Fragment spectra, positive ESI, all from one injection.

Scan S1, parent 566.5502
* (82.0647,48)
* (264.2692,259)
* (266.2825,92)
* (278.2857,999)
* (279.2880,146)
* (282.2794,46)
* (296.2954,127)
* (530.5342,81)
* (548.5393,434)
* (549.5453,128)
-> C36H72NO3+; most likely C36H71NO3 as [M+H]+. No structure assigned. Class: Sphingolipids. Elutes at 9.5 min.
Assigned peaks: 82.0647 C5H8N+; 264.2692 C18H34N+; 278.2857 C19H36N+; 282.2794 C18H36NO+; 296.2954 C19H38NO+; 530.5342 C36H68NO+; 548.5393 C36H70NO2+

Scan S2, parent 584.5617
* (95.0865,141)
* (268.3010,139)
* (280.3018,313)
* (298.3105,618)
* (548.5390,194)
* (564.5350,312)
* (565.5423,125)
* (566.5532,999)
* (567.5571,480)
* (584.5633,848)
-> C36H74NO4+; most likely C36H73NO4 as [M+H]+. No structure assigned. Class: Sphingolipids. Elutes at 8.9 min.
Assigned peaks: 95.0865 C7H11+; 268.3010 C18H38N+; 280.3018 C19H38N+; 298.3105 C19H40NO+; 548.5390 C36H70NO2+; 566.5532 C36H72NO3+; 584.5633 precursor

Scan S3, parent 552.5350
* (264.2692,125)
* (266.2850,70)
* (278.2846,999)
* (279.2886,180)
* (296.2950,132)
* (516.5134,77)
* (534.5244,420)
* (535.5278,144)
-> C35H70NO3+; most likely C35H69NO3 as [M+H]+. No structure assigned. Class: Sphingolipids. Elutes at 9.1 min.
Assigned peaks: 264.2692 C18H34N+; 266.2850 C18H36N+; 278.2846 C19H36N+; 296.2950 C19H38NO+; 516.5134 C35H66NO+; 534.5244 C35H68NO2+

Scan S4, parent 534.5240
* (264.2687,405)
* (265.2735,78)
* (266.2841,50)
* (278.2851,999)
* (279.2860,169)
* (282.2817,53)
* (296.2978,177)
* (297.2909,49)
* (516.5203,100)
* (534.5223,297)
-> The ion is C35H68NO2+. Class: Sphingolipids. Elutes at 9.1 min.
Assigned peaks: 264.2687 C18H34N+; 266.2841 C18H36N+; 278.2851 C19H36N+; 282.2817 C18H36NO+; 534.5223 precursor

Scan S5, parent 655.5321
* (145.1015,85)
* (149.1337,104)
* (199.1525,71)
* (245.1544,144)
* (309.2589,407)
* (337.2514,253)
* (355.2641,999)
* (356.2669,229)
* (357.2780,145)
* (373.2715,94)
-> C42H71O5+; most likely C42H70O5 as [M+H]+. No structure assigned. Class: Steroids and steroid derivatives. Elutes at 9.0 min.
Assigned peaks: 145.1015 C11H13+; 149.1337 C11H17+; 245.1544 C16H21O2+; 309.2589 C23H33+; 355.2641 C24H35O2+; 357.2780 C24H37O2+
Possible structures for C42H70O5 [M+H]+ (probability): 12-keto lithocholic acid-oleic acid, CCCCCCCCC=CCCCCCCCC(=O)OC1CCC2(C)C(CCC3C2CC(=O)C2(C)C(C(C)CCC(=O)O)CCC32)C1 (in silico): 19%; not listed: 81%

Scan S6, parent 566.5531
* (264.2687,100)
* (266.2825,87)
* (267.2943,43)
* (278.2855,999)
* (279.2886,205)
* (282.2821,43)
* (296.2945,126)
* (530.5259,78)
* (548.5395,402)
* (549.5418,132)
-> C36H72NO3+; most likely C36H71NO3 as [M+H]+. No structure assigned. Class: Sphingolipids. Elutes at 9.5 min.
Assigned peaks: 264.2687 C18H34N+; 278.2855 C19H36N+; 296.2945 C19H38NO+; 548.5395 C36H70NO2+

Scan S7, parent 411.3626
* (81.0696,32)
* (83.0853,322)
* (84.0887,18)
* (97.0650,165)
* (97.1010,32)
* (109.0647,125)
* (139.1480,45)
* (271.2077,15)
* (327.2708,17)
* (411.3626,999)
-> C29H47O+; most likely C29H46O as [M+H]+. No structure assigned. Class: Steroids and steroid derivatives. Elutes at 9.0 min.
Assigned peaks: 81.0696 C6H9+; 83.0853 C6H11+; 97.0650 C6H9O+; 97.1010 C7H13+; 109.0647 C7H9O+; 139.1480 C10H19+; 271.2077 C19H27O+; 327.2708 C23H35O+; 411.3626 precursor
Possible structures for C29H46O [M+H]+ (probability): Stigmasta-4,22-dien-3-one, CCC(C=CC(C)C1CCC2C3CCC4=CC(=O)CCC4(C)C3CCC12C)C(C)C: 49%; C=C(C)C(C)(C)CCC(C)C1CCC2C3CCC4=CC(=O)CCC4(C)C3CCC12C: 4%; CCC(=CCC(C)C)C(C)C1CCC2C3CCC4=CC(=O)CCC4(C)C3CCC12C: 4%; not listed: 43%

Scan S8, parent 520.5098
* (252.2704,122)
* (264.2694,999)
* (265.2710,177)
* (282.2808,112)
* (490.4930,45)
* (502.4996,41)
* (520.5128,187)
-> The ion is C34H66NO2+. Class: Sphingolipids. Elutes at 8.9 min.
Assigned peaks: 252.2704 C17H34N+; 264.2694 C18H34N+; 282.2808 C18H36NO+; 502.4996 C34H64NO+; 520.5128 precursor

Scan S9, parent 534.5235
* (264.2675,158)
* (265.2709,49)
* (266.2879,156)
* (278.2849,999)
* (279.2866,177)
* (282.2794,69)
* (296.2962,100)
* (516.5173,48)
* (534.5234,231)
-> C35H68NO2+; most likely C35H69NO3 as [M+H-H2O]+. No structure assigned. Class: Sphingolipids. Elutes at 9.1 min.
Assigned peaks: 278.2849 C19H36N+; 282.2794 C18H36NO+; 296.2962 C19H38NO+; 516.5173 C35H66NO+; 534.5234 precursor

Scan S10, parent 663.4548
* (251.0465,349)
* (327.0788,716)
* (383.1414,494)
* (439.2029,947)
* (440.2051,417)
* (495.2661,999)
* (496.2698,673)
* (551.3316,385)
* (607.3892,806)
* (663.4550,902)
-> Level 3: C42H63O4P | [M+H]+ | Tris(2,4-di-tert-butylphenyl)phosphate or isomer | CC(C)(C)c1ccc(OP(=O)(Oc2ccc(C(C)(C)C)cc2C(C)(C)C)Oc2ccc(C(C)(C)C)cc2C(C)(C)C)c(C(C)(C)C)c1. (Organic acids and derivatives > Organic phosphoric acids and derivatives). Elutes at 9.3 min.
Assigned peaks: 327.0788 C18H16O4P+; 383.1414 C22H24O4P+; 439.2029 C26H32O4P+; 495.2661 C30H40O4P+; 551.3316 C34H48O4P+; 607.3892 C38H56O4P+; 663.4550 precursor

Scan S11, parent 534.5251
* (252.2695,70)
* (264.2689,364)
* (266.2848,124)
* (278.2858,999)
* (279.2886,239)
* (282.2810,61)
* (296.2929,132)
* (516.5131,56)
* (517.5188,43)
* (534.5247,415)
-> The ion is C35H68NO2+. Class: Sphingolipids. Elutes at 9.1 min.
Assigned peaks: 252.2695 C17H34N+; 264.2689 C18H34N+; 266.2848 C18H36N+; 278.2858 C19H36N+; 282.2810 C18H36NO+; 516.5131 C35H66NO+; 534.5247 precursor

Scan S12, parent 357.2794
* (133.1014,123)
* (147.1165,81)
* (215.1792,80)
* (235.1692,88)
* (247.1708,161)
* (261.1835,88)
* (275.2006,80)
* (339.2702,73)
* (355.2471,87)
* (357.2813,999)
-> The ion is C24H37O2+. Class: Steroids and steroid derivatives. Elutes at 11.8 min.
Assigned peaks: 133.1014 C10H13+; 147.1165 C11H15+; 215.1792 C16H23+; 235.1692 C15H23O2+; 247.1708 C16H23O2+; 275.2006 C18H27O2+; 339.2702 C24H35O+; 357.2813 precursor

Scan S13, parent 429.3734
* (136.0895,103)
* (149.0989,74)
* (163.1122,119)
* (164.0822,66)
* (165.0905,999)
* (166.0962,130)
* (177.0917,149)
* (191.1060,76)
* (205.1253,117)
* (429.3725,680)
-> The ion is C29H49O2+. Elutes at 9.1 min.
Assigned peaks: 136.0895 C9H12O+•; 163.1122 C11H15O+; 165.0905 C10H13O2+; 177.0917 C11H13O2+; 429.3725 precursor

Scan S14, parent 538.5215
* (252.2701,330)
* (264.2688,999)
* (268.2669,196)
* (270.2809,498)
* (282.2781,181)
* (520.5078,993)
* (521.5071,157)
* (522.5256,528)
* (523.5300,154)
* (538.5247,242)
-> ceramide; Cer 18:1;O2/16:0; C34H67NO3; [M+H]+. Elutes at 9.0 min.
Assigned peaks: 252.2701 C17H34N+; 264.2688 C18H34N+; 270.2809 C17H36NO+; 520.5078 C34H66NO2+

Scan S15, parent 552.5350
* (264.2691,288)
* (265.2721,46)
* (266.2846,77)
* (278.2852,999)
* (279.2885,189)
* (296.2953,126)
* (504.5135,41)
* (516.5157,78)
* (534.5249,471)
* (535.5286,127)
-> C35H70NO3+; most likely C35H69NO3 as [M+H]+. No structure assigned. Class: Sphingolipids. Elutes at 9.1 min.
Assigned peaks: 264.2691 C18H34N+; 266.2846 C18H36N+; 278.2852 C19H36N+; 296.2953 C19H38NO+; 504.5135 C34H66NO+; 516.5157 C35H66NO+; 534.5249 C35H68NO2+

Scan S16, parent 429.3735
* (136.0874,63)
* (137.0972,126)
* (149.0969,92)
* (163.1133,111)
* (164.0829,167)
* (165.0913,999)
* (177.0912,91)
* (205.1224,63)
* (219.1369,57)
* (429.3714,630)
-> The ion is C29H49O2+. Class: Prenol lipids. Elutes at 9.1 min.
Assigned peaks: 137.0972 C9H13O+; 149.0969 C10H13O+; 163.1133 C11H15O+; 164.0829 C10H12O2+•; 165.0913 C10H13O2+; 177.0912 C11H13O2+; 205.1224 C13H17O2+; 429.3714 precursor

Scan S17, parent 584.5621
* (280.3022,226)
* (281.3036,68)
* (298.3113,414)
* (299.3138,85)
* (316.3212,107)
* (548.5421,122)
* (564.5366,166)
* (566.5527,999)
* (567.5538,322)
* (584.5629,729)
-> C36H74NO4+; most likely C36H73NO4 as [M+H]+. No structure assigned. Class: Sphingolipids. Elutes at 8.8 min.
Assigned peaks: 280.3022 C19H38N+; 298.3113 C19H40NO+; 316.3212 C19H42NO2+; 548.5421 C36H70NO2+; 566.5527 C36H72NO3+; 584.5629 precursor

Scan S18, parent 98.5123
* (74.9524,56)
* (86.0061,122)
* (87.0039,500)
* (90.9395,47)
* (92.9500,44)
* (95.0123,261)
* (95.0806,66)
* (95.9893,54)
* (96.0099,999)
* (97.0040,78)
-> Not annotated. Elutes at 10.3 min.

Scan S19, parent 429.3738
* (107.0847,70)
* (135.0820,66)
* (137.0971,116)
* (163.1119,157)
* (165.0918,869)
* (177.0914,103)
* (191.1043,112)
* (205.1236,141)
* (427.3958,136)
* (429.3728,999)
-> The ion is C29H49O2+. Elutes at 8.9 min.
Assigned peaks: 137.0971 C9H13O+; 163.1119 C11H15O+; 165.0918 C10H13O2+; 177.0914 C11H13O2+; 205.1236 C13H17O2+; 429.3728 precursor

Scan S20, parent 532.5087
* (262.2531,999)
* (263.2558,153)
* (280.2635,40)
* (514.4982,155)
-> The ion is C35H66NO2+. Class: Fatty Acyls. Elutes at 9.0 min.
Assigned peaks: 262.2531 C18H32N+; 280.2635 C18H34NO+; 514.4982 C35H64NO+

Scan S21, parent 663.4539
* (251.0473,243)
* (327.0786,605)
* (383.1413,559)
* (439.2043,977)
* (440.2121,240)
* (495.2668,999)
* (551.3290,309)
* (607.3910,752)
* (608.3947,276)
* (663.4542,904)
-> C42H63O4P, [M+H]+: Tris(2,4-di-tert-butylphenyl)phosphate or an isomer (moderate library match). c1(C(C)(C)C)cc(C(C)(C)C)ccc1OP(=O)(Oc1ccc(C(C)(C)C)cc1C(C)(C)C)Oc1ccc(C(C)(C)C)cc1C(C)(C)C. Belongs to Organic acids and derivatives / Organic phosphoric acids and derivatives. Elutes at 9.3 min.
Assigned peaks: 327.0786 C18H16O4P+; 383.1413 C22H24O4P+; 439.2043 C26H32O4P+; 440.2121 C26H33O4P+•; 495.2668 C30H40O4P+; 551.3290 C34H48O4P+; 607.3910 C38H56O4P+; 663.4542 precursor

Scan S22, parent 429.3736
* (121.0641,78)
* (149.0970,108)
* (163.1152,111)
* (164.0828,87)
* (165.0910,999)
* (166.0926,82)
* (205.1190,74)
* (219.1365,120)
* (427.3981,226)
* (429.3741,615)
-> The ion is C29H49O2+. Elutes at 9.1 min.
Assigned peaks: 149.0970 C10H13O+; 165.0910 C10H13O2+; 429.3741 precursor

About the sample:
Source: Homo sapiens
Instrument: maXis
Sample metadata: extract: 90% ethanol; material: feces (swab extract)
Project: AMG 500 09202016
Tags: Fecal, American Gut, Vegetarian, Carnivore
